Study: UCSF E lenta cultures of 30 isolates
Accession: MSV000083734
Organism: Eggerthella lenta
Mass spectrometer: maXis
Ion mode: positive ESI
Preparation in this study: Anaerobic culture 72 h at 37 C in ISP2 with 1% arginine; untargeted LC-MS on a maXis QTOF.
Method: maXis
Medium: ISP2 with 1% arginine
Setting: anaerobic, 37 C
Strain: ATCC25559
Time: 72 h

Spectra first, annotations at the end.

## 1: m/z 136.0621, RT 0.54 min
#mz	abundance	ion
84.0795	0.01
94.0396	0.02	C4H4N3+
110.0359	0.03
112.0810	0.01
119.0353	0.14	C5H3N4+
136.0622	1.00	C5H6N5+ (precursor)
## 2: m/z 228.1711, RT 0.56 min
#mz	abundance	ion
84.0806	0.21	C5H10N+
85.0390	0.05	C3H5N2O+
86.0964	0.16	C5H12N+
99.0911	0.08	C5H11N2+
110.0720	0.04	C5H8N3+
112.0753	0.07	C6H10NO+
113.0359	0.02
120.0814	0.10	C8H10N+
127.0868	0.18	C6H11N2O+
129.1021	0.09	C6H13N2O+
130.0887	0.03
136.9924	0.03
138.1278	0.09	C9H16N+
155.0002	0.03
156.0855	0.05
182.1415	0.04
183.1484	0.13	C10H19N2O+
210.1301	0.04
211.1445	0.49	C11H19N2O2+
212.1451	0.07
226.1570	0.06
228.1716	1.00	C11H22N3O2+ (precursor)
## 3: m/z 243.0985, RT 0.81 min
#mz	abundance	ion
84.0419	0.03
84.0803	0.12
86.0981	0.06
99.0449	0.08	C5H7O2+
110.0231	0.05	C5H4NO2+
117.0541	0.10	C5H9O3+
127.0504	1.00	C5H7N2O2+
128.0544	0.05
129.0577	0.03
129.1021	0.04
130.0855	0.04
136.0772	0.04
147.1136	0.03
158.0925	0.04
181.0957	0.05
185.1130	0.08
210.0896	0.07
## 4: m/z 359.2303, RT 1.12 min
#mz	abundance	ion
84.0802	0.71	C5H10N+
86.0971	1.00	C5H12N+
101.1062	0.23
110.0714	0.35	C5H8N3+
120.0809	0.13	C8H10N+
129.1027	0.76	C6H13N2O+
130.1070	0.13
133.0617	0.22	C4H9N2O3+
135.0913	0.13	C8H11N2+
136.0617	0.22	C4H10NO4+
147.1122	0.13	C6H15N2O2+
183.1505	0.14	C10H19N2O+
199.1801	0.57	C11H23N2O+
227.1771	0.44	C12H23N2O2+
228.1723	0.16
246.1457	0.14	C10H20N3O4+
300.1690	0.11	C14H24N2O5+•
304.1774	0.12
327.0617	0.10
330.1929	0.13
352.1761	0.15
357.2491	0.12
## 5: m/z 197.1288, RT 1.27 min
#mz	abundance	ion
75.0253	0.09
80.0536	0.06
84.0808	0.22	C5H10N+
91.0526	0.11
94.0662	0.05	C6H8N+
98.0619	0.08
116.0696	0.08
120.0797	0.11
130.0835	0.06
132.0777	0.06
134.0970	0.71	C9H12N+
135.0911	0.07	C8H11N2+
136.0637	0.06
137.0964	0.08	C9H13O+
139.0748	0.09	C8H11O2+
141.1390	0.15	C8H17N2+
146.0877	0.06
150.0911	0.10	C9H12NO+
161.1150	0.06
162.0937	0.07
169.1350	0.07
197.1291	1.00	C10H17N2O2+ (precursor)
## 6: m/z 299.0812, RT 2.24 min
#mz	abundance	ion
75.0264	0.18	C3H7S+
84.0449	0.04
84.0806	0.14
86.0965	0.30
97.0283	0.15	C5H5O2+
103.0209	0.10	C4H7OS+
110.0714	0.07
120.0808	0.05
129.1030	0.12
136.0749	0.04
137.0461	0.26	C5H5N4O+
145.0322	0.57	C6H9O2S+
146.0352	0.06
163.0427	1.00	C6H11O3S+
164.0452	0.06
199.1808	0.03
244.1670	0.04
## 7: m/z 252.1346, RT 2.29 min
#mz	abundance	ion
84.0807	0.56	C5H10N+
86.0962	0.47	C5H12N+
95.0619	0.06
110.0712	0.20	C5H8N3+
114.0956	0.06
120.0801	0.18	C8H10N+
129.1029	0.20	C6H13N2O+
130.0634	0.08
136.0793	0.12
146.0669	0.06
147.1131	0.08	C6H15N2O2+
156.0788	0.11
159.0935	0.06
161.1080	0.12	C10H13N2+
170.0580	0.06
178.1332	0.12	C10H16N3+
179.1378	0.06
206.1294	0.41	C11H16N3O+
207.1315	0.09
225.1407	0.08
244.1658	0.06
252.1360	1.00	C12H18N3O3+ (precursor)
## 8: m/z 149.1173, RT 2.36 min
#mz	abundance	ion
89.0596	0.13	C4H9O2+
97.0011	0.04
99.0800	0.25	C6H11O+
100.0769	0.07
110.0139	0.07
117.0910	1.00	C6H13O2+
118.0964	0.16
121.0725	0.04
130.0994	0.05
131.1068	0.48	C7H15O2+
132.1159	0.03
138.0936	0.04
149.1178	0.93	C7H17O3+ (precursor)
## 9: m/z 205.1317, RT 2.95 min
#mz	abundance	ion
178.1210	0.32	C9H17NNaO+
179.1244	0.02
196.1306	0.03
205.1321	1.00	C10H18N2NaO+ (precursor)
## 10: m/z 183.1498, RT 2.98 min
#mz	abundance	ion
156.1389	1.00	C9H18NO+
157.1429	0.11
183.1500	0.30	C10H19N2O+ (precursor)
## 11: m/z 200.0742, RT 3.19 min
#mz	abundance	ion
84.9579	0.08
91.0537	0.96	C7H7+
99.0373	0.09
106.0424	0.19	C7H6O+•
107.0865	0.14	C8H11+
109.0664	0.12
109.1068	0.07
113.0597	0.11	C6H9O2+
119.0320	0.08
119.0614	0.47
121.1003	0.07
122.0494	0.07
155.0168	1.00	C7H7O2S+
155.1004	0.10
156.0234	0.09
177.9538	0.08
179.0193	0.10
181.1235	0.08
182.0651	0.09
189.0435	0.08
197.0296	0.08
200.0750	0.44	C9H14NO2S+ (precursor)
## 12: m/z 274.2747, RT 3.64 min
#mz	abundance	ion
88.0749	0.12	C4H10NO+
102.0906	0.02	C5H12NO+
106.0884	0.05
107.0463	0.01
109.0639	0.01
120.0594	0.01
125.0946	0.01
157.1011	0.01
169.1031	0.01
171.0082	0.01
173.0932	0.01
201.1160	0.01
223.0590	0.01
228.1349	0.01
230.2487	0.01	C14H32NO+
231.2499	0.01
244.1158	0.01
250.1134	0.01
256.2654	0.02	C16H34NO+
257.0749	0.01
257.2747	0.01
274.2747	1.00	C16H36NO2+ (precursor)
## 13: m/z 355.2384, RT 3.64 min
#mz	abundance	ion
86.0629	0.11
97.0646	0.11	C6H9O+
98.0610	0.36	C5H8NO+
112.0774	0.14
117.0721	0.11
124.0760	1.00	C7H10NO+
125.0824	0.13
128.0629	0.19	C10H8+•
129.0701	0.37	C10H9+
131.0842	0.18
141.0698	0.16	C11H9+
156.0908	0.10
159.1177	0.79	C12H15+
185.1317	0.47	C14H17+
188.9666	0.09
209.1305	0.32
210.1376	0.10
270.1842	0.37	C18H24NO+
271.1895	0.14
297.0418	0.13
315.0483	0.22
355.2417	0.19	C22H31N2O2+ (precursor)

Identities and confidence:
1 (136.0621): Composition C5H6N5+; not identified further.
2 (228.1711): C11H22N3O2+; most likely C11H21N3O2 as [M+H]+. No structure assigned.
Candidates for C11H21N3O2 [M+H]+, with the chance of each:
CC(C)CC1NC(=O)C(CCCN)NC1=O (in silico) 6%
3-(4-aminobutyl)-6-propan-2-ylpiperazine-2,5-dione, CC(C)C1NC(=O)C(CCCCN)NC1=O (in silico) 4%
not listed 90%
3 (243.0985): Level 3: C10H14N2O5 | [M+H]+ | Thymidine or isomer | C1(n2cc(C)c(=O)[nH]c2=O)CC(O)C(CO)O1
4 (359.2303): C16H31N4O5+; most likely C16H30N4O5 as [M+H]+. No structure assigned.
Candidates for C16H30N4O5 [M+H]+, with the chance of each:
Ile-Leu-Asn, CCC(C)C(N)C(=O)NC(CC(C)C)C(=O)NC(CC(N)=O)C(=O)O 5%
Leu-Ile-Asn, CCC(C)C(NC(=O)C(N)CC(C)C)C(=O)NC(CC(N)=O)C(=O)O 4%
Leu-Leu-Asn, CC(C)CC(N)C(=O)NC(CC(C)C)C(=O)NC(CC(N)=O)C(=O)O 4%
Ile-Ile-Asn, CCC(C)C(N)C(=O)NC(C(=O)NC(CC(N)=O)C(=O)O)C(C)CC 3%
not listed 84%
5 (197.1288): Composition C10H17N2O2+; not identified further.
6 (299.0812): Level 3: C11H14N4O4S | [M+H]+ | 5'-Methylthioinosine or isomer | CSCC1OC(n2cnc3c(=O)nc[nH]c32)C(O)C1O
7 (252.1346): C12H18N3O3+; most likely C12H17N3O3 as [M+H]+. No structure assigned.
8 (149.1173): C7H17O3+; most likely C7H16O3 as [M+H]+. No structure assigned.
9 (205.1317): Composition C10H18N2NaO+; not identified further.
10 (183.1498): C10H19N2O+; most likely C10H18N2O as [M+H]+. No structure assigned.
11 (200.0742): Composition C9H14NO2S+; not identified further.
12 (274.2747): Composition C16H36NO2+; not identified further.
Candidates, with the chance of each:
Palmitic acid, CCCCCCCCCCCCCCCC(=O)O as [M+NH4]+ 30%
Lauryldiethanolamine, CCCCCCCCCCCCN(CCO)CCO as [M+H]+ 30%
not listed 40%
13 (355.2384): Composition C22H31N2O2+; not identified further.
